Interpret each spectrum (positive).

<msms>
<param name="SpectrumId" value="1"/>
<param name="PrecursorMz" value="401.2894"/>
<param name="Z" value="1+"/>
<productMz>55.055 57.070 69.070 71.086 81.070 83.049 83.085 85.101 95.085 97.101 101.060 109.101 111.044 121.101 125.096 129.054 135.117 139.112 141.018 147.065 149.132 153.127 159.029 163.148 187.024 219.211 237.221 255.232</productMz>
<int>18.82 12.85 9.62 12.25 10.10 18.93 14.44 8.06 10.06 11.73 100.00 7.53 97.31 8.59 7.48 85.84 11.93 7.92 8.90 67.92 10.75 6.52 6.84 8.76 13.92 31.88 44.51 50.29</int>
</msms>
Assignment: C22H41O6+; most likely C22H40O6 as [M+H]+. No structure assigned. Likely class: Fatty Acyls. Confidence 0.96. Retention 414 s.
Assigned peaks: 255.232 = C16H31O2+ | 237.221 = C16H29O+ | 219.211 = C16H27+ | 163.148 = C12H19+ | 159.029 = C6H7O5+ | 153.127 = C10H17O+ | 149.132 = C11H17+ | 147.065 = C6H11O4+ | 141.018 = C6H5O4+ | 139.112 = C9H15O+ | 135.117 = C10H15+ | 129.054 = C6H9O3+ | 125.096 = C8H13O+ | 121.101 = C9H13+ | 111.044 = C6H7O2+ | 109.101 = C8H13+ | 101.060 = C5H9O2+ | 97.101 = C7H13+ | 95.085 = C7H11+ | 85.101 = C6H13+ | 83.085 = C6H11+ | 83.049 = C5H7O+ | 81.070 = C6H9+ | 71.086 = C5H11+ | 69.070 = C5H9+ | 57.070 = C4H9+ | 55.055 = C4H7+

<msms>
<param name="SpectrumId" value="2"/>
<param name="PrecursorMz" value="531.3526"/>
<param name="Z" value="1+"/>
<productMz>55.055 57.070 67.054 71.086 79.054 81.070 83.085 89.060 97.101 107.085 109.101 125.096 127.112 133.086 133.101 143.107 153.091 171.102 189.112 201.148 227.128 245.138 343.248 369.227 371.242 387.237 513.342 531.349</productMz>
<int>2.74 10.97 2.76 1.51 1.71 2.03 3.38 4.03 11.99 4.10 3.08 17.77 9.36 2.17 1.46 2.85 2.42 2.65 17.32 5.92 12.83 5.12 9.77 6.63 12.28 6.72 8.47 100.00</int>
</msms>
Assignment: Unassigned. Retention 416 s.

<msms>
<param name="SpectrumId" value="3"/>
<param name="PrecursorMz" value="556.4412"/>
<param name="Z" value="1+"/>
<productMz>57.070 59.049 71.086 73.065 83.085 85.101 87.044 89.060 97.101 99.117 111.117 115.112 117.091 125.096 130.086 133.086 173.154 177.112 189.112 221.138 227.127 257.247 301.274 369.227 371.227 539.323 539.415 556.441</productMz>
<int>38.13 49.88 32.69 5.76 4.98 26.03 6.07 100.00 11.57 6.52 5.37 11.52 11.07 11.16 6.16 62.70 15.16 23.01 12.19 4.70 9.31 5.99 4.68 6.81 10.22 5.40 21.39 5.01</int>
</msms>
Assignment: Ion formula C28H62NO9+; adduct and structure open. Confidence 1.00. Retention 417 s.
Assigned peaks: 556.441 = precursor | 539.415 = C28H59O9+ (NH3 lost) | 371.227 = C16H35O9+ | 301.274 = C18H37O3+ | 257.247 = C16H33O2+ | 227.127 = C12H19O4+ | 221.138 = C10H21O5+ | 189.112 = C9H17O4+ | 177.112 = C8H17O4+ | 173.154 = C10H21O2+ | 133.086 = C6H13O3+ | 125.096 = C8H13O+ | 117.091 = C6H13O2+ | 115.112 = C7H15O+ | 111.117 = C8H15+ | 99.117 = C7H15+ | 97.101 = C7H13+ | 89.060 = C4H9O2+ | 87.044 = C4H7O2+ | 85.101 = C6H13+ | 83.085 = C6H11+ | 73.065 = C4H9O+ | 71.086 = C5H11+ | 59.049 = C3H7O+ | 57.070 = C4H9+

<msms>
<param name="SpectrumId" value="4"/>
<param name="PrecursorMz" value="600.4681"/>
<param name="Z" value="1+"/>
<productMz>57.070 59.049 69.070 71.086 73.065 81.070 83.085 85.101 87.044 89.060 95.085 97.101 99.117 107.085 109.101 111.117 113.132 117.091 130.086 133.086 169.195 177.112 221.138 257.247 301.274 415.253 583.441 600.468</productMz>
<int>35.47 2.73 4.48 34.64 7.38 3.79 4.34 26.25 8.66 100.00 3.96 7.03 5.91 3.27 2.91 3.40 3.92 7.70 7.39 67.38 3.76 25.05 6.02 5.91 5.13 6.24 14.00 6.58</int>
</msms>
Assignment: Ion formula C30H66NO10+; adduct and structure open. Confidence 1.00. Retention 420 s.
Assigned peaks: 600.468 = precursor | 583.441 = C30H63O10+ (NH3 lost) | 415.253 = C18H39O10+ | 301.274 = C18H37O3+ | 257.247 = C16H33O2+ | 221.138 = C10H21O5+ | 177.112 = C8H17O4+ | 133.086 = C6H13O3+ | 117.091 = C6H13O2+ | 99.117 = C7H15+ | 97.101 = C7H13+ | 89.060 = C4H9O2+ | 87.044 = C4H7O2+ | 85.101 = C6H13+ | 83.085 = C6H11+ | 73.065 = C4H9O+ | 71.086 = C5H11+ | 69.070 = C5H9+ | 57.070 = C4H9+

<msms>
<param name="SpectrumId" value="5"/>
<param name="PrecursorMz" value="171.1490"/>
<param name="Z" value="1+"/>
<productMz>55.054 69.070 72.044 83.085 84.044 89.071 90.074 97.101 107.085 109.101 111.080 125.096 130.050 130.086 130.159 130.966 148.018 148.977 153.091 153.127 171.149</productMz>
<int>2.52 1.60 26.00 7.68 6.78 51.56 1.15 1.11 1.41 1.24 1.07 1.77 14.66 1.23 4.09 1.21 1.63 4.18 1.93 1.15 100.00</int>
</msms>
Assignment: C9H19N2O+; most likely C9H18N2O as [M+H]+. No structure assigned. Confidence 0.91. Retention 422 s.
Assigned peaks: 171.149 = precursor | 89.071 = C3H9N2O+ (C6H10 lost) | 84.044 = C4H6NO+ (C5H13N lost) | 83.085 = C6H11+ (C3H8N2O lost) | 72.044 = C3H6NO+ (C6H13N lost) | 55.054 = C4H7+
Possible structures for C9H18N2O [M+H]+ (probability): 3-Cyclohexyl-1,1-dimethylurea, CN(C)C(=O)NC1CCCCC1 (14%) | none of these (86%)

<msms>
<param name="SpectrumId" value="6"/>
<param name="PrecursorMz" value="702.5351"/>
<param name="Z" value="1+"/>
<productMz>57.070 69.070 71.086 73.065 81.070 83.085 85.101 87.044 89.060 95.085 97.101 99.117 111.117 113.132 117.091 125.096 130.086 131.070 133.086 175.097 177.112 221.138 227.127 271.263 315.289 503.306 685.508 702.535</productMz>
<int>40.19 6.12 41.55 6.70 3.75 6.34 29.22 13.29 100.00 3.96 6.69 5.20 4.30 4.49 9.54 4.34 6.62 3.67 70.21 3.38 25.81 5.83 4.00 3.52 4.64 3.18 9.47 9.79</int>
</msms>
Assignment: C35H76NO12+; most likely C35H72O12 as [M+NH4]+. No structure assigned. Confidence 0.95. Retention 427 s.
Assigned peaks: 702.535 = precursor | 685.508 = C35H73O12+ (NH3 lost) | 315.289 = C19H39O3+ | 227.127 = C12H19O4+ | 221.138 = C10H21O5+ | 177.112 = C8H17O4+ | 133.086 = C6H13O3+ | 125.096 = C8H13O+ | 117.091 = C6H13O2+ | 113.132 = C8H17+ | 111.117 = C8H15+ | 99.117 = C7H15+ | 97.101 = C7H13+ | 89.060 = C4H9O2+ | 87.044 = C4H7O2+ | 85.101 = C6H13+ | 83.085 = C6H11+ | 73.065 = C4H9O+ | 71.086 = C5H11+ | 69.070 = C5H9+ | 57.070 = C4H9+
Possible structures for C35H72O12 [M+NH4]+ (probability): CCCCCCCCCCCCCOCCOCCOCCOCCOCCOCCOCCOCCOCCOCCOCCO (30%) | CC(C)CCCCCCCCCCOCCOCCOCCOCCOCCOCCOCCOCCOCCOCCOCCO (8%) | none of these (62%)

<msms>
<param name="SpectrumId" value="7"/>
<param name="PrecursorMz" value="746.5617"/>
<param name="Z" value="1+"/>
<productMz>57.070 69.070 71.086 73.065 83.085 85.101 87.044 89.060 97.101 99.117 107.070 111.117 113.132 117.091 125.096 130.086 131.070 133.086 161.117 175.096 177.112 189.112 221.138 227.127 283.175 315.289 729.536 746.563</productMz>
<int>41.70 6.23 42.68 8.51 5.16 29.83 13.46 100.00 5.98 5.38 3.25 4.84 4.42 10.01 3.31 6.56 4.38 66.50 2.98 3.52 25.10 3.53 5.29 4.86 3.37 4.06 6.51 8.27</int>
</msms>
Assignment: C37H80NO13+; most likely C37H76O13 as [M+NH4]+. No structure assigned. Confidence 0.97. Retention 428 s.
Assigned peaks: 746.563 = precursor | 729.536 = C37H77O13+ (NH3 lost) | 315.289 = C19H39O3+ | 227.127 = C12H19O4+ | 221.138 = C10H21O5+ | 177.112 = C8H17O4+ | 133.086 = C6H13O3+ | 131.070 = C6H11O3+ | 117.091 = C6H13O2+ | 113.132 = C8H17+ | 111.117 = C8H15+ | 99.117 = C7H15+ | 97.101 = C7H13+ | 89.060 = C4H9O2+ | 87.044 = C4H7O2+ | 85.101 = C6H13+ | 83.085 = C6H11+ | 73.065 = C4H9O+ | 71.086 = C5H11+ | 69.070 = C5H9+ | 57.070 = C4H9+
Possible structures for C37H76O13 [M+NH4]+ (probability): CCCCCCCCCCCCCOCCOCCOCCOCCOCCOCCOCCOCCOCCOCCOCCOCCO (30%) | CC(C)CCCCCCCCCCOCCOCCOCCOCCOCCOCCOCCOCCOCCOCCOCCOCCO (6%) | none of these (64%)

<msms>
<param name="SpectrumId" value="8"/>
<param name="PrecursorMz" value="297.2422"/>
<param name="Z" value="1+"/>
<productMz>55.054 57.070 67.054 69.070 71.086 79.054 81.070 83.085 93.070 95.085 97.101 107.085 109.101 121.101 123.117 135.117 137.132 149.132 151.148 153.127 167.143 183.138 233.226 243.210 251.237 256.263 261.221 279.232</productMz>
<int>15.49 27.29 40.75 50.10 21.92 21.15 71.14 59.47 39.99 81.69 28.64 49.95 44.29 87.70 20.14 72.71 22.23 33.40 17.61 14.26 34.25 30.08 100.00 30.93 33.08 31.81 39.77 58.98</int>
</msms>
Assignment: Ion formula C18H33O3+; adduct and structure open. Confidence 1.00. Retention 429 s.
Assigned peaks: 279.232 = C18H31O2+ (H2O lost) | 261.221 = C18H29O+ (2 H2O lost) | 251.237 = C17H31O+ (CH2O2 lost) | 243.210 = C18H27+ (3 H2O lost) | 233.226 = C17H29+ (CH2O2 + H2O lost) | 183.138 = C11H19O2+ | 167.143 = C11H19O+ | 153.127 = C10H17O+ | 151.148 = C11H19+ | 149.132 = C11H17+ | 137.132 = C10H17+ | 135.117 = C10H15+ | 123.117 = C9H15+ | 121.101 = C9H13+ | 109.101 = C8H13+ | 107.085 = C8H11+ | 97.101 = C7H13+ | 95.085 = C7H11+ | 93.070 = C7H9+ | 83.085 = C6H11+ | 81.070 = C6H9+ | 79.054 = C6H7+ | 71.086 = C5H11+ | 69.070 = C5H9+ | 67.054 = C5H7+ | 57.070 = C4H9+ | 55.054 = C4H7+

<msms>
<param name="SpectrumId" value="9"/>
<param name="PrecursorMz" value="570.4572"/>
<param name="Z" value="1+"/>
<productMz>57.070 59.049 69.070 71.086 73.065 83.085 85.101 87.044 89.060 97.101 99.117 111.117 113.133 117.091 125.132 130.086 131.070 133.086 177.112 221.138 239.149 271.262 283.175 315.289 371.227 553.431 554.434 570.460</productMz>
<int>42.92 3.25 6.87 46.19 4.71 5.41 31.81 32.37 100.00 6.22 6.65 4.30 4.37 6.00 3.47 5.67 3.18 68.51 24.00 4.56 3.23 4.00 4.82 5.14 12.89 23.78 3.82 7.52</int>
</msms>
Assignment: Ion formula C29H64NO9+; adduct and structure open. Confidence 1.00. Retention 429 s.
Assigned peaks: 570.460 = precursor | 553.431 = C29H61O9+ (NH3 lost) | 371.227 = C16H35O9+ | 283.175 = C12H27O7+ | 271.262 = C17H35O2+ | 221.138 = C10H21O5+ | 177.112 = C8H17O4+ | 133.086 = C6H13O3+ | 117.091 = C6H13O2+ | 113.133 = C8H17+ | 111.117 = C8H15+ | 99.117 = C7H15+ | 97.101 = C7H13+ | 89.060 = C4H9O2+ | 87.044 = C4H7O2+ | 85.101 = C6H13+ | 83.085 = C6H11+ | 73.065 = C4H9O+ | 71.086 = C5H11+ | 69.070 = C5H9+ | 57.070 = C4H9+

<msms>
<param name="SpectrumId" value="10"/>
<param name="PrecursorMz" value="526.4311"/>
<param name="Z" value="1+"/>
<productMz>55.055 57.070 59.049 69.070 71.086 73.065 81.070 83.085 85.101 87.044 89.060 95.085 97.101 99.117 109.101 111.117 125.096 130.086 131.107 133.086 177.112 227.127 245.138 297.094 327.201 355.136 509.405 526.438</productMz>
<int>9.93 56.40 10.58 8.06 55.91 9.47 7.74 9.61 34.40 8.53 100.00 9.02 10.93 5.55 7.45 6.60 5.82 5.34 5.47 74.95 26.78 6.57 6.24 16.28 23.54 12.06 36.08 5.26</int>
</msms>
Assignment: C27H60NO8+; most likely C27H56O8 as [M+NH4]+. No structure assigned. Likely class: Organooxygen compounds. Confidence 0.94. Retention 429 s.
Assigned peaks: 509.405 = C27H57O8+ (NH3 lost) | 327.201 = C14H31O8+ | 245.138 = C12H21O5+ | 227.127 = C12H19O4+ | 131.107 = C7H15O2+ | 125.096 = C8H13O+ | 111.117 = C8H15+ | 109.101 = C8H13+ | 99.117 = C7H15+ | 97.101 = C7H13+ | 95.085 = C7H11+ | 87.044 = C4H7O2+ | 85.101 = C6H13+ | 83.085 = C6H11+ | 81.070 = C6H9+ | 73.065 = C4H9O+ | 71.086 = C5H11+ | 69.070 = C5H9+ | 59.049 = C3H7O+ | 57.070 = C4H9+ | 55.055 = C4H7+
Possible structures for C27H56O8 [M+NH4]+ (probability): CCCCCCCCCCCCCOCCOCCOCCOCCOCCOCCOCCO (30%) | CC(C)CCCCCCCCCCOCCOCCOCCOCCOCCOCCOCCO (6%) | none of these (64%)

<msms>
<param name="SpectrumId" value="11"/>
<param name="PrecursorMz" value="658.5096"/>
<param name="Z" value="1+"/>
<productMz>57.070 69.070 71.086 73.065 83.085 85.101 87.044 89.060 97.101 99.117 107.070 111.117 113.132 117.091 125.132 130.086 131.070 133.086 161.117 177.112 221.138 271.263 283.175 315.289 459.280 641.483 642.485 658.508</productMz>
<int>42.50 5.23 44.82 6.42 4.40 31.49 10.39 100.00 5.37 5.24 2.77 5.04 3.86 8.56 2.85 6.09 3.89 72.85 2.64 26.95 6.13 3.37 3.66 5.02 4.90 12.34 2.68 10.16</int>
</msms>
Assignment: Ion formula C33H72NO11+; adduct and structure open. Confidence 1.00. Retention 430 s.
Assigned peaks: 658.508 = precursor | 641.483 = C33H69O11+ (NH3 lost) | 459.280 = C20H43O11+ | 315.289 = C19H39O3+ | 221.138 = C10H21O5+ | 177.112 = C8H17O4+ | 133.086 = C6H13O3+ | 117.091 = C6H13O2+ | 111.117 = C8H15+ | 99.117 = C7H15+ | 97.101 = C7H13+ | 89.060 = C4H9O2+ | 87.044 = C4H7O2+ | 85.101 = C6H13+ | 83.085 = C6H11+ | 73.065 = C4H9O+ | 71.086 = C5H11+ | 69.070 = C5H9+ | 57.070 = C4H9+

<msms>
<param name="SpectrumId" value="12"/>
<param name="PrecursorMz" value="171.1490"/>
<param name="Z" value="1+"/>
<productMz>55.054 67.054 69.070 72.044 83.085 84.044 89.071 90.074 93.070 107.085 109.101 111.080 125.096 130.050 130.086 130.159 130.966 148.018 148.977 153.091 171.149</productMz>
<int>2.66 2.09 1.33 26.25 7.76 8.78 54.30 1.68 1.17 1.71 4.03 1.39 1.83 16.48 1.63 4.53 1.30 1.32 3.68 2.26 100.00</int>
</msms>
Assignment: C9H19N2O+; most likely C9H18N2O as [M+H]+. No structure assigned. Confidence 0.92. Retention 432 s.
Assigned peaks: 171.149 = precursor | 109.101 = C8H13+ (CH6N2O lost) | 89.071 = C3H9N2O+ (C6H10 lost) | 84.044 = C4H6NO+ (C5H13N lost) | 83.085 = C6H11+ (C3H8N2O lost) | 72.044 = C3H6NO+ (C6H13N lost) | 55.054 = C4H7+
Possible structures for C9H18N2O [M+H]+ (probability): 3-Cyclohexyl-1,1-dimethylurea, CN(C)C(=O)NC1CCCCC1 (14%) | none of these (86%)

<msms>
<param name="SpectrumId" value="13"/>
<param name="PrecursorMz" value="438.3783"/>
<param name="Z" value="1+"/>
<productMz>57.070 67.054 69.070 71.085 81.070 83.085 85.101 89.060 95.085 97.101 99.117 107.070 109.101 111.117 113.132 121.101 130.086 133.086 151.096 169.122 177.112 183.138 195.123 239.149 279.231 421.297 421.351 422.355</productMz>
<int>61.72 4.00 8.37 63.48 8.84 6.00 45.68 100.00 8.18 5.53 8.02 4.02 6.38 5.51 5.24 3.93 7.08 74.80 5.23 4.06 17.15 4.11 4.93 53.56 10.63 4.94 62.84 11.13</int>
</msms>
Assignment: C23H52NO6+; most likely C23H48O6 as [M+NH4]+. No structure assigned. Confidence 0.97. Retention 434 s.
Assigned peaks: 421.351 = C23H49O6+ (NH3 lost) | 239.149 = C10H23O6+ | 195.123 = C8H19O5+ | 183.138 = C11H19O2+ | 169.122 = C10H17O2+ | 151.096 = C6H15O4+ | 113.132 = C8H17+ | 111.117 = C8H15+ | 109.101 = C8H13+ | 107.070 = C4H11O3+ | 99.117 = C7H15+ | 97.101 = C7H13+ | 95.085 = C7H11+ | 85.101 = C6H13+ | 83.085 = C6H11+ | 81.070 = C6H9+ | 71.085 = C5H11+ | 69.070 = C5H9+ | 67.054 = C5H7+ | 57.070 = C4H9+
Possible structures for C23H48O6 [M+NH4]+ (probability): 2-[2-[2-[2-(2-tridecoxyethoxy)ethoxy]ethoxy]ethoxy]ethanol, CCCCCCCCCCCCCOCCOCCOCCOCCOCCO (30%) | none of these (70%)

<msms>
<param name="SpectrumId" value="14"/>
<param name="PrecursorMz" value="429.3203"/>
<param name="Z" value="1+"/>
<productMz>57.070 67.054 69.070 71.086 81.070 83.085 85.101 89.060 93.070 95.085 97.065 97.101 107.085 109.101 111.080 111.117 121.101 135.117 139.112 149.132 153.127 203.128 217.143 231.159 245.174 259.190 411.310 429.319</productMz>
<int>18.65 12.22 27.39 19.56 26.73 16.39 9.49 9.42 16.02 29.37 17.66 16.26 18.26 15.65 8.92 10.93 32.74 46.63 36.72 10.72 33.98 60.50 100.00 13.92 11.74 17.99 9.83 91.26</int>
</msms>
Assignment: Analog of FA 18:1; mass difference +146.0579, +C6H10O4. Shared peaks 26, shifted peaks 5. Ion C24H45O6+, neutral C24H44O6. Treat the relationship as a lead only. Retention 435 s.
Assigned peaks: 429.319 = precursor | 411.310 = C24H43O5+ (H2O lost) | 231.159 = C12H23O4+ | 217.143 = C11H21O4+ | 203.128 = C10H19O4+ | 153.127 = C10H17O+ | 149.132 = C11H17+ | 139.112 = C9H15O+ | 135.117 = C10H15+ | 121.101 = C9H13+ | 111.117 = C8H15+ | 111.080 = C7H11O+ | 109.101 = C8H13+ | 107.085 = C8H11+ | 97.101 = C7H13+ | 97.065 = C6H9O+ | 95.085 = C7H11+ | 93.070 = C7H9+ | 85.101 = C6H13+ | 83.085 = C6H11+ | 81.070 = C6H9+ | 71.086 = C5H11+ | 69.070 = C5H9+ | 67.054 = C5H7+ | 57.070 = C4H9+

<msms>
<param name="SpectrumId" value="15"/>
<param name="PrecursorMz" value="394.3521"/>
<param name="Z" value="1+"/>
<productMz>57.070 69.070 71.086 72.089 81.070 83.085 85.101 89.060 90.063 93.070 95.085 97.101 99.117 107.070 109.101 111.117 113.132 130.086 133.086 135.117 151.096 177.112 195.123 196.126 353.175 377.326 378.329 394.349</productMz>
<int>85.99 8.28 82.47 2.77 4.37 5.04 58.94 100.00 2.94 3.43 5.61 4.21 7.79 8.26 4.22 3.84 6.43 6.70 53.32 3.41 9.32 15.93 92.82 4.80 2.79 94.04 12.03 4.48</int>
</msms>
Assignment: C21H48NO5+; most likely C21H44O5 as [M+NH4]+. No structure assigned. Confidence 0.98. Retention 436 s.
Assigned peaks: 394.349 = precursor | 377.326 = C21H45O5+ (NH3 lost) | 195.123 = C8H19O5+ | 151.096 = C6H15O4+ | 113.132 = C8H17+ | 109.101 = C8H13+ | 107.070 = C4H11O3+ | 99.117 = C7H15+ | 97.101 = C7H13+ | 95.085 = C7H11+ | 85.101 = C6H13+ | 83.085 = C6H11+ | 81.070 = C6H9+ | 71.086 = C5H11+ | 69.070 = C5H9+ | 57.070 = C4H9+
Possible structures for C21H44O5 [M+NH4]+ (probability): 2-[2-[2-(2-tridecoxyethoxy)ethoxy]ethoxy]ethanol, CCCCCCCCCCCCCOCCOCCOCCOCCO (30%) | 2-[2-[2-[2-(11-methyldodecoxy)ethoxy]ethoxy]ethoxy]ethanol, CC(C)CCCCCCCCCCOCCOCCOCCOCCO (5%) | none of these (65%)

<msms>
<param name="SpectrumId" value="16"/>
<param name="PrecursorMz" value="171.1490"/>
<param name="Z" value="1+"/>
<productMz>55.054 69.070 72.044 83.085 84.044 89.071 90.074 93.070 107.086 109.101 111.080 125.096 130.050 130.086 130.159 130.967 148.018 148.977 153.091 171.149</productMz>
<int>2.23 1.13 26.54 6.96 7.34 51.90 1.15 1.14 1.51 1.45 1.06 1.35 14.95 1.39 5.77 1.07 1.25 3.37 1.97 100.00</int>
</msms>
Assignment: C9H19N2O+; most likely C9H18N2O as [M+H]+. No structure assigned. Confidence 0.92. Retention 444 s.
Assigned peaks: 171.149 = precursor | 89.071 = C3H9N2O+ (C6H10 lost) | 84.044 = C4H6NO+ (C5H13N lost) | 83.085 = C6H11+ (C3H8N2O lost) | 72.044 = C3H6NO+ (C6H13N lost) | 55.054 = C4H7+
Possible structures for C9H18N2O [M+H]+ (probability): 3-Cyclohexyl-1,1-dimethylurea, CN(C)C(=O)NC1CCCCC1 (14%) | none of these (86%)

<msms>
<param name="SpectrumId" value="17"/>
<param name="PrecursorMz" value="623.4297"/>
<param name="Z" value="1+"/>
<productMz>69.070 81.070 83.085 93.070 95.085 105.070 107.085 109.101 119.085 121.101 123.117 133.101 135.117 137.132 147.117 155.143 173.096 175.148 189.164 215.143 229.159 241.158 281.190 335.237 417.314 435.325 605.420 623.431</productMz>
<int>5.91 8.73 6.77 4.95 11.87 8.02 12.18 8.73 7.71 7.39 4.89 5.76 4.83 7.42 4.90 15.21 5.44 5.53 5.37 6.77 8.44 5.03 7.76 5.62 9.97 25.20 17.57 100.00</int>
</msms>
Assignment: Ion formula C39H59O6+; adduct and structure open. Confidence 0.96. Retention 446 s.
Assigned peaks: 623.431 = precursor | 605.420 = C39H57O5+ (H2O lost) | 435.325 = C30H43O2+ | 417.314 = C30H41O+ | 335.237 = C24H31O+ | 281.190 = C20H25O+ | 241.158 = C17H21O+ | 229.159 = C16H21O+ | 215.143 = C15H19O+ | 189.164 = C14H21+ | 175.148 = C13H19+ | 173.096 = C12H13O+ | 155.143 = C10H19O+ | 147.117 = C11H15+ | 137.132 = C10H17+ | 135.117 = C10H15+ | 133.101 = C10H13+ | 123.117 = C9H15+ | 121.101 = C9H13+ | 119.085 = C9H11+ | 109.101 = C8H13+ | 107.085 = C8H11+ | 105.070 = C8H9+ | 95.085 = C7H11+ | 93.070 = C7H9+ | 83.085 = C6H11+ | 81.070 = C6H9+ | 69.070 = C5H9+

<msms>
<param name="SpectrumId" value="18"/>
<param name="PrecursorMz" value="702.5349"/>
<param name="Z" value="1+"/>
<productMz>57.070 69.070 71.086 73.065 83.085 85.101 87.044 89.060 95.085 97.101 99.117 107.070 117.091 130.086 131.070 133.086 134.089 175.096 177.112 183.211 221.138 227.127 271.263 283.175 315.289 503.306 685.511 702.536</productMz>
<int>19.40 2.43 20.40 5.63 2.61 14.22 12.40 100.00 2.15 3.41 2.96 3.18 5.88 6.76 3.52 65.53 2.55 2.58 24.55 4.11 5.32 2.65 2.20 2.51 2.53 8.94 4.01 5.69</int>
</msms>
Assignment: C35H76NO12+; most likely C35H72O12 as [M+NH4]+. No structure assigned. Likely class: Organooxygen compounds. Confidence 0.95. Retention 448 s.
Assigned peaks: 702.536 = precursor | 685.511 = C35H73O12+ (NH3 lost) | 503.306 = C22H47O12+ | 221.138 = C10H21O5+ | 183.211 = C13H27+ | 177.112 = C8H17O4+ | 133.086 = C6H13O3+ | 117.091 = C6H13O2+ | 89.060 = C4H9O2+ | 87.044 = C4H7O2+ | 85.101 = C6H13+ | 73.065 = C4H9O+ | 71.086 = C5H11+ | 57.070 = C4H9+
Possible structures for C35H72O12 [M+NH4]+ (probability): CCCCCCCCCCCCCOCCOCCOCCOCCOCCOCCOCCOCCOCCOCCOCCO (30%) | CC(C)CCCCCCCCCCOCCOCCOCCOCCOCCOCCOCCOCCOCCOCCOCCO (8%) | none of these (62%)

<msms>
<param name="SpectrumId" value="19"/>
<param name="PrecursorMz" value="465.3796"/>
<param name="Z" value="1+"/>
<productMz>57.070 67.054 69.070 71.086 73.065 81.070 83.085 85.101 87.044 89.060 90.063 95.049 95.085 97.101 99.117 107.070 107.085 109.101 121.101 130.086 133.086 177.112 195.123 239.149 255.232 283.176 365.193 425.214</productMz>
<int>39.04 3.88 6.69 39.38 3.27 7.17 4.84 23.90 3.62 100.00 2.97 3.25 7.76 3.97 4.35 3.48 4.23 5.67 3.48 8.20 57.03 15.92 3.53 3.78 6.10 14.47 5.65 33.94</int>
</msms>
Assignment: C25H53O7+; most likely C25H52O7 as [M+H]+. No structure assigned. Confidence 0.94. Retention 449 s.
Assigned peaks: 283.176 = C12H27O7+ | 255.232 = C16H31O2+ | 109.101 = C8H13+ | 107.085 = C8H11+ | 99.117 = C7H15+ | 95.085 = C7H11+ | 85.101 = C6H13+ | 83.085 = C6H11+ | 81.070 = C6H9+ | 71.086 = C5H11+ | 69.070 = C5H9+ | 57.070 = C4H9+
Possible structures for C25H52O7 [M+H]+ (probability): CCCCCCCCCCCCCOCCOCCOCCOCCOCCOCCO (30%) | CC(C)CCCCCCCCCCOCCOCCOCCOCCOCCOCCO (12%) | none of these (58%)

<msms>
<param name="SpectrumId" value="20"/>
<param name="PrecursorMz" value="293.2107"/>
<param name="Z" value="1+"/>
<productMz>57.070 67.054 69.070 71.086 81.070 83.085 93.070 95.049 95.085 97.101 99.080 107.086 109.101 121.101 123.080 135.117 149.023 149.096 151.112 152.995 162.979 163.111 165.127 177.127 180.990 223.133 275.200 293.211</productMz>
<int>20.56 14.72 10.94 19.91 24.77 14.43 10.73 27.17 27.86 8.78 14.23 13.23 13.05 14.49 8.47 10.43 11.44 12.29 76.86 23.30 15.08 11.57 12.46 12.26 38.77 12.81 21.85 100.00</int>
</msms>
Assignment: Ion formula C18H29O3+; adduct and structure open. Confidence 1.00. Retention 450 s.
Assigned peaks: 293.211 = precursor | 275.200 = C18H27O2+ (H2O lost) | 223.133 = C13H19O3+ (C5H10 lost) | 177.127 = C12H17O+ | 165.127 = C11H17O+ | 163.111 = C11H15O+ | 151.112 = C10H15O+ | 149.096 = C10H13O+ | 135.117 = C10H15+ | 123.080 = C8H11O+ | 121.101 = C9H13+ | 109.101 = C8H13+ | 107.086 = C8H11+ | 99.080 = C6H11O+ | 97.101 = C7H13+ | 95.085 = C7H11+ | 95.049 = C6H7O+ | 93.070 = C7H9+ | 83.085 = C6H11+ | 81.070 = C6H9+ | 71.086 = C5H11+ | 69.070 = C5H9+ | 67.054 = C5H7+ | 57.070 = C4H9+

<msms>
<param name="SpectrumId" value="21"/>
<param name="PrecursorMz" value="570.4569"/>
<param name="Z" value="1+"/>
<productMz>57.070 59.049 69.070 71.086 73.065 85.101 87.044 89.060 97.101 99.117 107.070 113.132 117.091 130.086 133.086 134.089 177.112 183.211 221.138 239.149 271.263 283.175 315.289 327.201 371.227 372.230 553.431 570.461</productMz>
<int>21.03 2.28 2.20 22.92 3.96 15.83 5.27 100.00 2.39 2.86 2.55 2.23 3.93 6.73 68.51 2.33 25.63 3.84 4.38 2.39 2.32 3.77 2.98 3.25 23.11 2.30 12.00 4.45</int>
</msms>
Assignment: Ion formula C29H64NO9+; adduct and structure open. Confidence 1.00. Retention 451 s.
Assigned peaks: 570.461 = precursor | 553.431 = C29H61O9+ (NH3 lost) | 371.227 = C16H35O9+ | 221.138 = C10H21O5+ | 177.112 = C8H17O4+ | 133.086 = C6H13O3+ | 89.060 = C4H9O2+ | 87.044 = C4H7O2+ | 85.101 = C6H13+ | 71.086 = C5H11+ | 57.070 = C4H9+

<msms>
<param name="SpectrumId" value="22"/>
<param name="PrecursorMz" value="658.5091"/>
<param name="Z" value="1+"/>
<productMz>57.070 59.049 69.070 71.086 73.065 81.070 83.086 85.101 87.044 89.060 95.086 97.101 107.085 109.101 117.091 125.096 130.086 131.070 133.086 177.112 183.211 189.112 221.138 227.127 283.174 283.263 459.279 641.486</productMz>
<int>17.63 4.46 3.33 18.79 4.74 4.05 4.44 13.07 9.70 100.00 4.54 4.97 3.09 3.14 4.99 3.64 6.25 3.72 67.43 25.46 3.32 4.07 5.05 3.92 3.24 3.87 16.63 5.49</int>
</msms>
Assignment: Ion formula C33H72NO11+; adduct and structure open. Confidence 1.00. Retention 452 s.
Assigned peaks: 459.279 = C20H43O11+ | 221.138 = C10H21O5+ | 189.112 = C9H17O4+ | 177.112 = C8H17O4+ | 133.086 = C6H13O3+ | 117.091 = C6H13O2+ | 97.101 = C7H13+ | 95.086 = C7H11+ | 89.060 = C4H9O2+ | 87.044 = C4H7O2+ | 85.101 = C6H13+ | 83.086 = C6H11+ | 81.070 = C6H9+ | 73.065 = C4H9O+ | 71.086 = C5H11+ | 59.049 = C3H7O+ | 57.070 = C4H9+

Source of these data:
Source given for the study: built environment
MS platform: Q Exactive
Sample: material: plastic surface swab; surface location: elevator_DoorClose; extract: 50% ethanol; setting: research building; method: C18 positive ESI Q Exactive Plus
Project: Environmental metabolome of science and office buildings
